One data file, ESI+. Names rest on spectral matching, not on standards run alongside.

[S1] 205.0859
57.070 13 C4H9+
72.937 7
113.964 24
121.029 13 C7H5O2+ (C5H8O lost)
131.086 9 C10H11+ (C2H2O3 lost)
131.974 14
145.101 8
149.024 100 C8H5O3+ (C4H8 lost)
154.991 6
173.133 19
Identity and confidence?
Ion formula C12H13O3+; adduct and structure open. Likely class: Benzene and substituted derivatives. Estimated probability 0.99. Retention time: 18.7 min.

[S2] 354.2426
76.015 6
91.054 8 C7H7+
105.070 25 C8H9+
119.086 31 C9H11+
131.086 26 C10H11+
143.086 8 C11H11+
159.117 100 C12H15+
161.096 58 C11H13O+
247.194 6
354.242 20 C23H32NO2+ precursor
What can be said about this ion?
C23H32NO2+; most likely C23H28O2 as [M+NH4]+. No structure assigned. Estimated probability 0.72. Retention time: 19.0 min.

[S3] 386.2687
105.070 6 C8H9+
119.086 16 C9H11+
131.086 27 C10H11+
144.094 5
149.096 7 C10H13O+
159.081 7 C11H11O+
159.117 39 C12H15+
161.133 8 C12H17+
191.144 100 C13H19O+
337.216 31 C23H29O2+ (CH7NO lost)
Best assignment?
C24H36NO3+; most likely C24H32O3 as [M+NH4]+. No structure assigned. Estimated probability 0.95. Retention time: 19.3 min.

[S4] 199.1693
55.055 12 C4H7+
69.070 100 C5H9+
71.049 5 C4H7O+
74.097 12
76.985 3
83.086 4
100.076 4
111.117 71 C8H15+ (C4H8O2 lost)
158.154 16
181.117 3
Annotation?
Ion formula C12H23O2+; adduct and structure open. Estimated probability 1.00. Retention time: 19.3 min.
Possible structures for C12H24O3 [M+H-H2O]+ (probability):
- CC(C)C(=O)OCC(C)(C)C(O)C(C)C (0.16)
- something else (0.84)

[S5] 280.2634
55.055 30 C4H7+
67.054 80 C5H7+
69.070 34 C5H9+
81.070 82 C6H9+
82.073 24
95.086 68 C7H11+
109.101 42 C8H13+
245.227 42 C18H29+ (H2O + NH3 lost)
263.237 71 C18H31O+ (NH3 lost)
280.264 100 C18H34NO+ precursor
Which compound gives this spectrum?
Ion formula C18H34NO+; adduct and structure open. Estimated probability 1.00. Retention time: 19.4 min.

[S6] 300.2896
57.070 14 C4H9+
62.060 100 C2H8NO+
67.054 3 C5H7+
71.086 9 C5H11+
85.101 3 C6H13+
95.085 3 C7H11+
283.263 13
300.290 91 C18H38NO2+ precursor
What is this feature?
Palmitoylethanolamide, C18H37NO2, [M+H]+, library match (level 2). SMILES CCCCCCCCCCCCCCCC(=O)NCCO Chain isomers are possible. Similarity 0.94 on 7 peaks. Retention time: 19.5 min.

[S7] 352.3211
55.055 7 C4H7+
67.054 21 C5H7+
69.070 10 C5H9+
81.070 35 C6H9+
95.086 26 C7H11+
109.102 8 C8H13+
123.116 7 C9H15+
317.285 8 C22H37O+ (H2O + NH3 lost)
335.294 100 C22H39O2+ (NH3 lost)
352.321 87 C22H42NO2+ precursor
Identity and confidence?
Ion formula C22H42NO2+; adduct and structure open. Estimated probability 0.99. Retention time: 19.5 min.

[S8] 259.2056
119.086 32 C9H11+
123.117 15 C9H15+
133.101 12 C10H13+
135.080 16 C9H11O+
161.133 18 C12H17+ (C6H10O lost)
167.073 20
175.148 54 C13H19+ (C5H8O lost)
201.164 12 C15H21+ (C3H6O lost)
241.195 17 C18H25+ (H2O lost)
259.206 100 C18H27O+ precursor
Annotation?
Ion formula C18H27O+; adduct and structure open. Likely class: Prenol lipids. Estimated probability 1.00. Retention time: 19.8 min.

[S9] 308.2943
52.928 3
55.055 11 C4H7+
69.070 10 C5H9+
72.045 17 C3H6NO+
308.295 100 C20H38NO+ precursor
Annotation?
Ion formula C20H38NO+; adduct and structure open. Estimated probability 0.99. Retention time: 19.9 min.

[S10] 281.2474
55.055 100 C4H7+
67.054 75 C5H7+
69.070 100 C5H9+
81.070 81 C6H9+
83.086 77 C6H11+
95.086 74 C7H11+
97.102 53 C7H13+
111.117 33 C8H15+
245.226 80 C18H29+ (2 H2O lost)
263.236 98 C18H31O+ (H2O lost)
What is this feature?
[M+H]+ of FA 18:2, C18H32O2; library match, given at the level the spectrum supports. Retention time: 19.9 min.

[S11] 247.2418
67.055 12 C5H7+
79.054 17 C6H7+
81.070 20 C6H9+
93.070 21 C7H9+
95.086 15 C7H11+
107.086 15 C8H11+
121.101 12 C9H13+
135.117 11 C10H15+
149.133 11 C11H17+ (C7H14 lost)
247.242 100 C18H31+ precursor
Which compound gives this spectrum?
Ion formula C18H31+; adduct and structure open. Estimated probability 0.99. Retention time: 20.0 min.

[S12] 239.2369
55.055 13 C4H7+
57.070 100 C4H9+
67.055 25 C5H7+
69.070 16 C5H9+
71.086 62 C5H11+
81.070 24 C6H9+
83.086 24 C6H11+
85.101 39 C6H13+
95.086 47 C7H11+
109.102 20 C8H13+
Annotation?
Ion formula C16H31O+; adduct and structure open. Likely class: Fatty Acyls. Estimated probability 1.00. Retention time: 20.1 min.

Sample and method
Organism or sample type: Camellia sinensis
Acquired on: Thermo Q-Exactive Focus
Study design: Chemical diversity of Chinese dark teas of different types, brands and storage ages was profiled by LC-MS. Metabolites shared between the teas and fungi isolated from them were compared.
This injection: treatment: Pu-erh tea; time: 6 years storage; material: dark tea leaves; factory: Yunnan Menghai Tea Factory
Data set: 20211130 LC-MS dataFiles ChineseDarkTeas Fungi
Tags: Chinese dark teas, fungi
